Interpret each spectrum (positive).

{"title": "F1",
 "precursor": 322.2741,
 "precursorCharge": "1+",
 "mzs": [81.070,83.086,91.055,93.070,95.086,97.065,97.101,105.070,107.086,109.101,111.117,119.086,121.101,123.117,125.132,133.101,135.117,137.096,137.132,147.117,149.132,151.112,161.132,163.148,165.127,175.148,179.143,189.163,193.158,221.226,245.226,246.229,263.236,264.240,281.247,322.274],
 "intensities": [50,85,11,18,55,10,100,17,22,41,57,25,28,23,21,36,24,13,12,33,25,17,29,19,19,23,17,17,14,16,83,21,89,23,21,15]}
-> Ion formula C20H36NO2+; adduct and structure open. Retention 5.3 min.
Peak assignments: 81.070 C6H9+ | 83.086 C6H11+ | 91.055 C7H7+ | 93.070 C7H9+ | 95.086 C7H11+ | 97.065 C6H9O+ | 97.101 C7H13+ | 105.070 C8H9+ | 107.086 C8H11+ | 109.101 C8H13+ | 111.117 C8H15+ | 119.086 C9H11+ | 121.101 C9H13+ | 123.117 C9H15+ | 125.132 C9H17+ | 133.101 C10H13+ | 135.117 C10H15+ | 137.096 C9H13O+ | 137.132 C10H17+ | 147.117 C11H15+ | 149.132 C11H17+ | 151.112 C10H15O+ | 161.132 C12H17+ | 163.148 C12H19+ | 165.127 C11H17O+ | 175.148 C13H19+ | 179.143 C12H19O+ | 189.163 C14H21+ | 193.158 C13H21O+ | 221.226 C16H29+ | 245.226 C18H29+ | 263.236 C18H31O+ | 281.247 C18H33O2+ | 322.274 C20H36NO2+ precursor

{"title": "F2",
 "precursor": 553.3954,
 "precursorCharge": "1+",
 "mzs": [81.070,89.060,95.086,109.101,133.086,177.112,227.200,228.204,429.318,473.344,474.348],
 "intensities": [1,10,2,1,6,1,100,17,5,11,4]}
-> Ion C28H57O10+, likely [M+H]+ of C28H56O10; structure open. Retention 5.4 min.
Peak assignments: 89.060 C4H9O2+ | 133.086 C6H13O3+ | 227.200 C14H27O2+
Possible structures for C28H56O10 [M+H]+ (probability): 0.46 CCCCCCCCCCCC(=O)OCCOCCOCCOCCOCCOCCOCCOCCO | 0.54 none of these

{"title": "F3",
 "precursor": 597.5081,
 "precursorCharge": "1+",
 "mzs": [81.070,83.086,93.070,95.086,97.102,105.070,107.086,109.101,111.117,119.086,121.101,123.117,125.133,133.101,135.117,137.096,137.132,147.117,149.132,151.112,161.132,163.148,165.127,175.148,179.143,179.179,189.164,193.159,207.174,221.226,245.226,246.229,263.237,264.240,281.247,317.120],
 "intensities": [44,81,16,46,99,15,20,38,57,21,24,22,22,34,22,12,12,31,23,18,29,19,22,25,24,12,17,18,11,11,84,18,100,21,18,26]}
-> Ion formula C36H69O6+; adduct and structure open. Retention 5.3 min.
Peak assignments: 81.070 C6H9+ | 83.086 C6H11+ | 93.070 C7H9+ | 95.086 C7H11+ | 97.102 C7H13+ | 105.070 C8H9+ | 107.086 C8H11+ | 109.101 C8H13+ | 111.117 C8H15+ | 119.086 C9H11+ | 121.101 C9H13+ | 123.117 C9H15+ | 125.133 C9H17+ | 133.101 C10H13+ | 135.117 C10H15+ | 137.096 C9H13O+ | 137.132 C10H17+ | 147.117 C11H15+ | 149.132 C11H17+ | 151.112 C10H15O+ | 161.132 C12H17+ | 163.148 C12H19+ | 165.127 C11H17O+ | 175.148 C13H19+ | 179.143 C12H19O+ | 179.179 C13H23+ | 189.164 C14H21+ | 193.159 C13H21O+ | 207.174 C14H23O+ | 221.226 C16H29+ | 245.226 C18H29+ | 263.237 C18H31O+ | 281.247 C18H33O2+

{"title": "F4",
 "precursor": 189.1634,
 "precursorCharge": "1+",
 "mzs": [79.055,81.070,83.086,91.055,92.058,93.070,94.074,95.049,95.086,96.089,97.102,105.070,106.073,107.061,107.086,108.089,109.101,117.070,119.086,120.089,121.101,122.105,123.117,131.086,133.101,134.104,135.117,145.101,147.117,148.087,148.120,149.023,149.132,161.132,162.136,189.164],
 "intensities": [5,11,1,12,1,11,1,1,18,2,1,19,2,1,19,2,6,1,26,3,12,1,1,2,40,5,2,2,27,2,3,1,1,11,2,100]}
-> Ion formula C14H21+; adduct and structure open. May be an in-source fragment. Retention 5.3 min.
Peak assignments: 79.055 C6H7+ | 81.070 C6H9+ | 91.055 C7H7+ | 93.070 C7H9+ | 95.086 C7H11+ | 105.070 C8H9+ | 107.086 C8H11+ | 109.101 C8H13+ | 119.086 C9H11+ | 121.101 C9H13+ | 131.086 C10H11+ | 133.101 C10H13+ | 135.117 C10H15+ | 145.101 C11H13+ | 147.117 C11H15+ | 161.132 C12H17+ | 189.164 C14H21+ precursor

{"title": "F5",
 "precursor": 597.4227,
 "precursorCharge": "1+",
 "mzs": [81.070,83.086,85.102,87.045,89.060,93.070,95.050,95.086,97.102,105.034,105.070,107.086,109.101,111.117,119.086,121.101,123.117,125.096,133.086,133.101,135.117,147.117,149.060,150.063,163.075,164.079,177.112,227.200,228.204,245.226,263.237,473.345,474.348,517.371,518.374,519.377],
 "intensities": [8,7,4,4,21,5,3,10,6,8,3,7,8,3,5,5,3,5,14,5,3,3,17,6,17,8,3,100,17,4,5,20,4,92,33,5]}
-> Ion C30H61O11+, likely [M+H]+ of C30H60O11; structure open. Retention 5.4 min.
Peak assignments: 81.070 C6H9+ | 83.086 C6H11+ | 87.045 C4H7O2+ | 89.060 C4H9O2+ | 93.070 C7H9+ | 95.086 C7H11+ | 97.102 C7H13+ | 105.034 C7H5O+ | 107.086 C8H11+ | 109.101 C8H13+ | 119.086 C9H11+ | 121.101 C9H13+ | 133.086 C6H13O3+ | 133.101 C10H13+ | 149.060 C9H9O2+ | 163.075 C10H11O2+ | 227.200 C14H27O2+ | 263.237 C18H31O+
Possible structures for C30H60O11 [M+H]+ (probability): 0.53 CCCCCCCCCCCC(=O)OCCOCCOCCOCCOCCOCCOCCOCCOCCO | 0.47 none of these

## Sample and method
Listed for the study as a whole: Homo sapiens, environmental samples
Acquired on: Orbitrap (Q-Exactive)
Preparation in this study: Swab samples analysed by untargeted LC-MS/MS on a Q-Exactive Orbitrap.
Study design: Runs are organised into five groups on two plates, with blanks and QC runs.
This injection: material: swab
